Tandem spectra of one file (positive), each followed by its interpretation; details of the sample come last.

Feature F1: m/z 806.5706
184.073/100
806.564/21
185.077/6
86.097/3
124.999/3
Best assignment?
Lipid PC 38:6 (C46H80NO8P, [M+H]+); chains and positions are not fixed. (p = 0.96). Elutes at 14.7 min.

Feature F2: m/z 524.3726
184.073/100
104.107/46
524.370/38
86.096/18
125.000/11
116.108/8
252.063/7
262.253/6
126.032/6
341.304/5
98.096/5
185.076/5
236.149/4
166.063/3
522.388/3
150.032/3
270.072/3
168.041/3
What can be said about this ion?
Level 3: LPC 18:0 | C26H54NO7P | [M+H]+. Elutes at 14.8 min.
Peaks: 524.370 C26H55NO7P+ (precursor); 341.304 C21H41O3+; 262.253 C18H32N+; 252.063 C8H15NO6P+; 126.032 C2H9NO3P+; 125.000 C2H6O4P+; 116.108 C6H14NO+; 104.107 C5H14NO+; 98.096 C6H12N+; 86.096 C5H12N+

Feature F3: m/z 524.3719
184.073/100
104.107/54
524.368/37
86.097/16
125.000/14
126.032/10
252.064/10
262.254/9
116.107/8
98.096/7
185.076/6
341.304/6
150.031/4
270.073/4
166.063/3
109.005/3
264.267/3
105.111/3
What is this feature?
Lipid: LPC 18:0 (C26H54NO7P, [M+H]+). Elutes at 14.8 min.
Peaks: 524.368 C26H55NO7P+ (precursor); 341.304 C21H41O3+; 262.254 C18H32N+; 126.032 C2H9NO3P+; 125.000 C2H6O4P+; 116.107 C6H14NO+; 104.107 C5H14NO+; 98.096 C6H12N+; 86.097 C5H12N+

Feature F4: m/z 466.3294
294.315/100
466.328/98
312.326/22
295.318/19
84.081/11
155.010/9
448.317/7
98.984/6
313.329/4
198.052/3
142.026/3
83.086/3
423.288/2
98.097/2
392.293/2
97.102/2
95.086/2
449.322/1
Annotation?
The ion is C23H49NO6P+. (p = 1.00). Elutes at 14.8 min.
Peaks: 466.328 C23H49NO6P+ (precursor); 448.317 C23H47NO5P+ loss of H2O; 312.326 C20H42NO+; 294.315 C20H40N+; 155.010 C3H8O5P+; 98.984 H4O4P+; 84.081 C5H10N+

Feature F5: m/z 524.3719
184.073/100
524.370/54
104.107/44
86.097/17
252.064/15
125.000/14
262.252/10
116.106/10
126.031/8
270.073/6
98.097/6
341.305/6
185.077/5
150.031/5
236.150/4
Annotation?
lysophosphatidylcholine; LPC 18:0; C26H54NO7P; [M+H]+. Elutes at 14.8 min.
Peaks: 524.370 C26H55NO7P+ (precursor); 341.305 C21H41O3+; 270.073 C8H17NO7P+; 262.252 C18H32N+; 252.064 C8H15NO6P+; 150.031 C4H9NO3P+; 126.031 C2H9NO3P+; 125.000 C2H6O4P+; 116.106 C6H14NO+; 104.107 C5H14NO+; 98.097 C6H12N+; 86.097 C5H12N+

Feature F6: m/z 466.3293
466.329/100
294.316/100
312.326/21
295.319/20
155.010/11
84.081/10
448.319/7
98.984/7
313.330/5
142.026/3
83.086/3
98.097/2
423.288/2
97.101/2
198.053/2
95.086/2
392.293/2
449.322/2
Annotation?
The ion is C23H49NO6P+. (p = 1.00). Elutes at 14.8 min.
Peaks: 466.329 C23H49NO6P+ (precursor); 448.319 C23H47NO5P+ loss of H2O; 312.326 C20H42NO+; 294.316 C20H40N+; 155.010 C3H8O5P+; 98.984 H4O4P+; 84.081 C5H10N+

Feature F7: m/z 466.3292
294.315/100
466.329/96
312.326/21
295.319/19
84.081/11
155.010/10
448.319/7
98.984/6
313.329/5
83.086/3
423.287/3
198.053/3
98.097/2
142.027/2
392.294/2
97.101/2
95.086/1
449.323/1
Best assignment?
Likely formula C23H48NO6P ([M+H]+, ion C23H49NO6P+). (p = 0.97). Elutes at 14.9 min.
Possible structures for C23H48NO6P [M+H]+ (probability): CCCCCCCCC=CCCCCCCCCNCCOP(=O)(O)OCC(O)CO (in silico), p=9%; none of these, p=91%
Peaks: 466.329 C23H49NO6P+ (precursor); 448.319 C23H47NO5P+ loss of H2O; 312.326 C20H42NO+; 294.315 C20H40N+; 155.010 C3H8O5P+; 98.984 H4O4P+; 84.081 C5H10N+

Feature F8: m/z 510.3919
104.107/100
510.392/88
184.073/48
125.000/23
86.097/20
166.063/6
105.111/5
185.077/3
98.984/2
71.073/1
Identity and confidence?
C26H56NO6P, seen as [M+H]+: LPC O-18:0. The spectrum gives chain length, not branching or attachment site. Elutes at 14.9 min.
Peaks: 510.392 C26H57NO6P+ (precursor); 166.063 C5H13NO3P+; 125.000 C2H6O4P+; 104.107 C5H14NO+; 98.984 H4O4P+; 86.097 C5H12N+

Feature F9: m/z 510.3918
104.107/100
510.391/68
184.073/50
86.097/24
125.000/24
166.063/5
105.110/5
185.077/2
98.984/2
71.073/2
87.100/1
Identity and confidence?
C26H56NO6P, seen as [M+H]+: LPC O-18:0. Elutes at 14.9 min.
Peaks: 510.391 C26H57NO6P+ (precursor); 166.063 C5H13NO3P+; 125.000 C2H6O4P+; 104.107 C5H14NO+; 98.984 H4O4P+; 86.097 C5H12N+

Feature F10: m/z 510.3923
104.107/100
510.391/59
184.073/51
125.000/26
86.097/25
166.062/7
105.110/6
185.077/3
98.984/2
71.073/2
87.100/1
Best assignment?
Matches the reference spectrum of LPC O-18:0: C26H56NO6P, ion [M+H]+. Branching and the place of the chain on the backbone are not determined. Elutes at 14.9 min.
Peaks: 510.391 C26H57NO6P+ (precursor); 166.062 C5H13NO3P+; 125.000 C2H6O4P+; 104.107 C5H14NO+; 98.984 H4O4P+; 86.097 C5H12N+

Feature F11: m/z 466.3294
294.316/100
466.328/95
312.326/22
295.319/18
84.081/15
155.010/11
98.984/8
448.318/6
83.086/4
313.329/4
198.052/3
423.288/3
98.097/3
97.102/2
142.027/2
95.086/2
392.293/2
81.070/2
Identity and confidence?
Lipid LPE O-18:1 (C23H48NO6P, [M+H]+); chains and positions are not fixed. (p = 0.96). Elutes at 15.1 min.
Peaks: 466.328 C23H49NO6P+ (precursor); 448.318 C23H47NO5P+ loss of H2O; 312.326 C20H42NO+; 294.316 C20H40N+; 155.010 C3H8O5P+; 98.984 H4O4P+; 84.081 C5H10N+; 83.086 C6H11+

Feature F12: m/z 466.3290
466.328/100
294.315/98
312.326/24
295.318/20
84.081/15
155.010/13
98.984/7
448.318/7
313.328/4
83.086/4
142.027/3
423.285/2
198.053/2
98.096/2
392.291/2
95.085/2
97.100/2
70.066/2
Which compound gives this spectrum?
Likely formula C23H48NO6P ([M+H]+, ion C23H49NO6P+). Likely class: Glycerophospholipids. (p = 0.97). Elutes at 15.1 min.
Possible structures for C23H48NO6P [M+H]+ (probability): CCCCCCCCC=CCCCCCCCCNCCOP(=O)(O)OCC(O)CO (in silico), p=9%; none of these, p=91%
Peaks: 466.328 C23H49NO6P+ (precursor); 448.318 C23H47NO5P+ loss of H2O; 312.326 C20H42NO+; 294.315 C20H40N+; 155.010 C3H8O5P+; 98.984 H4O4P+; 84.081 C5H10N+

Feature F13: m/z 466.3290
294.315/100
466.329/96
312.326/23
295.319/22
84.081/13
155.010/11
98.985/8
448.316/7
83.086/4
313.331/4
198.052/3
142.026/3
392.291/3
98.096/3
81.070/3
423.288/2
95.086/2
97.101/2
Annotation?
Likely formula C23H48NO6P ([M+H]+, ion C23H49NO6P+). Likely class: Glycerophospholipids. (p = 0.97). Elutes at 15.1 min.
Possible structures for C23H48NO6P [M+H]+ (probability): CCCCCCCCC=CCCCCCCCCNCCOP(=O)(O)OCC(O)CO (in silico), p=9%; none of these, p=91%
Peaks: 466.329 C23H49NO6P+ (precursor); 312.326 C20H42NO+; 294.315 C20H40N+; 155.010 C3H8O5P+; 98.985 H4O4P+; 84.081 C5H10N+

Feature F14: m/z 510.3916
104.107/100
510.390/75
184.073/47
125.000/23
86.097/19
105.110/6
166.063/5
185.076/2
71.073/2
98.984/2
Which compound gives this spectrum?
Lipid LPC O-18:0 (C26H56NO6P, [M+H]+), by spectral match. Elutes at 15.1 min.
Peaks: 510.390 C26H57NO6P+ (precursor); 166.063 C5H13NO3P+; 125.000 C2H6O4P+; 104.107 C5H14NO+; 98.984 H4O4P+; 86.097 C5H12N+

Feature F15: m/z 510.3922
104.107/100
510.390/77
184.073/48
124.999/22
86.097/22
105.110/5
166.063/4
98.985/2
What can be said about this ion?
LPC O-18:0, C26H56NO6P, [M+H]+ (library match). Branching and the place of the chain on the backbone are not determined. Elutes at 15.1 min.
Peaks: 510.390 C26H57NO6P+ (precursor); 166.063 C5H13NO3P+; 124.999 C2H6O4P+; 104.107 C5H14NO+; 98.985 H4O4P+; 86.097 C5H12N+

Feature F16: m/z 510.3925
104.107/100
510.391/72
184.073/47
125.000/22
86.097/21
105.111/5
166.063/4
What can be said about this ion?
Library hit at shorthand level: LPC O-18:0 | C26H56NO6P | [M+H]+. Branching and the place of the chain on the backbone are not determined. Elutes at 15.2 min.
Peaks: 510.391 C26H57NO6P+ (precursor); 166.063 C5H13NO3P+; 125.000 C2H6O4P+; 104.107 C5H14NO+; 86.097 C5H12N+

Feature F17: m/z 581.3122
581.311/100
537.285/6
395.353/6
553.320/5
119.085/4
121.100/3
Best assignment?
No annotation. Elutes at 15.2 min.

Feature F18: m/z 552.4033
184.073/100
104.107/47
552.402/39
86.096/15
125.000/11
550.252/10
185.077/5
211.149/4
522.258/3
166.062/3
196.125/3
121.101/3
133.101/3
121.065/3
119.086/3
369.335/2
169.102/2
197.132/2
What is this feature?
Lipid: LPC 20:0 (C28H58NO7P, [M+H]+). Elutes at 15.7 min.
Peaks: 552.402 C28H59NO7P+ (precursor); 211.149 C16H19+; 125.000 C2H6O4P+; 104.107 C5H14NO+; 86.096 C5H12N+

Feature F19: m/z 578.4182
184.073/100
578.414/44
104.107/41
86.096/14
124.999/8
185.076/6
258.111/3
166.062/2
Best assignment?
LPC 22:1, C30H60NO7P, [M+H]+; lysophosphatidylcholine by its class-specific fragments. Elutes at 15.8 min.
Peaks: 578.414 C30H61NO7P+ (precursor); 124.999 C2H6O4P+; 104.107 C5H14NO+; 86.096 C5H12N+

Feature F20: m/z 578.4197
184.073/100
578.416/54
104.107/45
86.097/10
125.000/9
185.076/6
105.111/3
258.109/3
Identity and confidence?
Fragments are those of a lysophosphatidylcholine. Mass fits LPC 22:1, C30H60NO7P, as [M+H]+. Elutes at 15.8 min.
Peaks: 578.416 C30H61NO7P+ (precursor); 125.000 C2H6O4P+; 104.107 C5H14NO+; 86.097 C5H12N+

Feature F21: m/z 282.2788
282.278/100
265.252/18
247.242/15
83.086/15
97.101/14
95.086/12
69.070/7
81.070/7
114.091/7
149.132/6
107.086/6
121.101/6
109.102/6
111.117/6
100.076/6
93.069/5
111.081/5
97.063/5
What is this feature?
Tentative: FA 18:1 amide (C18H35NO, [M+H]+). Elutes at 15.9 min.
Peaks: 282.278 C18H36NO+ (precursor); 265.252 C18H33O+ loss of NH3; 247.242 C18H31+ loss of H2O + NH3; 149.132 C11H17+; 121.101 C9H13+; 114.091 C6H12NO+; 111.117 C8H15+; 111.081 C7H11O+; 109.102 C8H13+; 107.086 C8H11+; 100.076 C5H10NO+; 97.101 C7H13+; 95.086 C7H11+; 93.069 C7H9+; 83.086 C6H11+; 81.070 C6H9+; 69.070 C5H9+

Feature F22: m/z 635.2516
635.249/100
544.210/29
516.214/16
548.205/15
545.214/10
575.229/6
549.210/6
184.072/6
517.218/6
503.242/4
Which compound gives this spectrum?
No confident match or formula. Elutes at 16.1 min.

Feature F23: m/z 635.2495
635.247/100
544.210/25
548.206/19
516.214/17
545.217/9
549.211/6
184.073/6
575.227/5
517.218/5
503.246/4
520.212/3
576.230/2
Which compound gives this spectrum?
Not annotated. Elutes at 16.1 min.

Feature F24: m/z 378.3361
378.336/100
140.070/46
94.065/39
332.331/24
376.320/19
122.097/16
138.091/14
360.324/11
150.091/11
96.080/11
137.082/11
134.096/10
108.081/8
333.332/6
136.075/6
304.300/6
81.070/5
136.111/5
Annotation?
Likely formula C24H43NO2 ([M+H]+, ion C24H44NO2+). (p = 0.87). Elutes at 16.1 min.
Peaks: 378.336 C24H44NO2+ (precursor); 332.331 C23H42N+ loss of CH2O2; 304.300 C21H38N+ loss of C3H6O2; 150.091 C9H12NO+; 140.070 C7H10NO2+; 138.091 C8H12NO+; 136.075 C8H10NO+; 134.096 C9H12N+; 122.097 C8H12N+; 108.081 C7H10N+; 96.080 C6H10N+; 94.065 C6H8N+; 81.070 C6H9+

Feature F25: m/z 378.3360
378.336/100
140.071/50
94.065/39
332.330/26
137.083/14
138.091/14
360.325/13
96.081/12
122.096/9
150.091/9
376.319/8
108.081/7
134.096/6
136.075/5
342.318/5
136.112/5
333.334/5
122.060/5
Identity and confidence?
Likely formula C24H43NO2 ([M+H]+, ion C24H44NO2+). (p = 0.87). Elutes at 16.2 min.
Peaks: 378.336 C24H44NO2+ (precursor); 360.325 C24H42NO+ loss of H2O; 332.330 C23H42N+ loss of CH2O2; 150.091 C9H12NO+; 140.071 C7H10NO2+; 138.091 C8H12NO+; 137.083 C8H11NO+•; 136.112 C9H14N+; 136.075 C8H10NO+; 134.096 C9H12N+; 122.096 C8H12N+; 122.060 C7H8NO+; 108.081 C7H10N+; 96.081 C6H10N+; 94.065 C6H8N+

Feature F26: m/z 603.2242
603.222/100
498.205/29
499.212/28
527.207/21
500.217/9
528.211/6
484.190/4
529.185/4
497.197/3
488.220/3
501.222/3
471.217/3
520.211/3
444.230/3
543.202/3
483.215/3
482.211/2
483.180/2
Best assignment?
No confident match or formula. Elutes at 16.3 min.

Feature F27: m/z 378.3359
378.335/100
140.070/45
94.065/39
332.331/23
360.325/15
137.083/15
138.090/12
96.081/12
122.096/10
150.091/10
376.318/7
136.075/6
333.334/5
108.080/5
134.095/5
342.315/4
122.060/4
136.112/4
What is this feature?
Likely formula C24H43NO2 ([M+H]+, ion C24H44NO2+). (p = 0.87). Elutes at 16.3 min.
Peaks: 378.335 C24H44NO2+ (precursor); 360.325 C24H42NO+ loss of H2O; 342.315 C24H40N+ loss of 2 H2O; 332.331 C23H42N+ loss of CH2O2; 150.091 C9H12NO+; 140.070 C7H10NO2+; 138.090 C8H12NO+; 137.083 C8H11NO+•; 136.112 C9H14N+; 136.075 C8H10NO+; 122.096 C8H12N+; 122.060 C7H8NO+; 108.080 C7H10N+; 96.081 C6H10N+; 94.065 C6H8N+

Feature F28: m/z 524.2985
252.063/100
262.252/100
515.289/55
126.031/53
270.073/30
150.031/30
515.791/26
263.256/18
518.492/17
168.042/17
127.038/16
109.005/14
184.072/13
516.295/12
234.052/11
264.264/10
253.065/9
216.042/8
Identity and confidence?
Unassigned. Elutes at 16.3 min.

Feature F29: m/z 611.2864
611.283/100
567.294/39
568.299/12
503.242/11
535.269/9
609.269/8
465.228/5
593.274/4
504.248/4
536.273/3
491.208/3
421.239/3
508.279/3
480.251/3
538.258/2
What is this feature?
Likely formula C35H38N4O6 ([M+H]+, ion C35H39N4O6+). (p = 0.95). Elutes at 16.3 min.
Possible structures for C35H38N4O6 [M+H]+ (probability): CCC1c2cc3[nH]c4c(c3C)C(=O)C(C(=O)O)c4c3nc(cc4[nH]c(cc(n2)C1C)c(C(C)=O)c4C)C(C)C3CCC(=O)OC, p=19%; CCC1c2cc3[nH]c4c(c3C)C(=O)C(C(=O)OC)c4c3nc(cc4[nH]c(cc(n2)C1C)c(C(C)=O)c4C)C(C)C3CCC(=O)O, p=4%; none of these, p=77%
Peaks: 611.283 C35H39N4O6+ (precursor); 593.274 C35H37N4O5+ loss of H2O; 567.294 C34H39N4O4+ loss of CO2; 538.258 C34H36NO5+ loss of CH3N3O; 535.269 C33H35N4O3+ loss of C2H4O3; 491.208 C30H27N4O3+; 465.228 C29H29N4O2+

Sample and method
Organism or sample type: Orbicella faveolata
Acquired on: impact II
Preparation in this study: Coral tissue extracted with methanol, dried and resuspended; LC-MS/MS on Bruker impact II QTOF.
Run details: setting: ECA; time: Winter; treatment: epoxy; material: coral tissue extract; health: healthy (SCTLD absent)
Project: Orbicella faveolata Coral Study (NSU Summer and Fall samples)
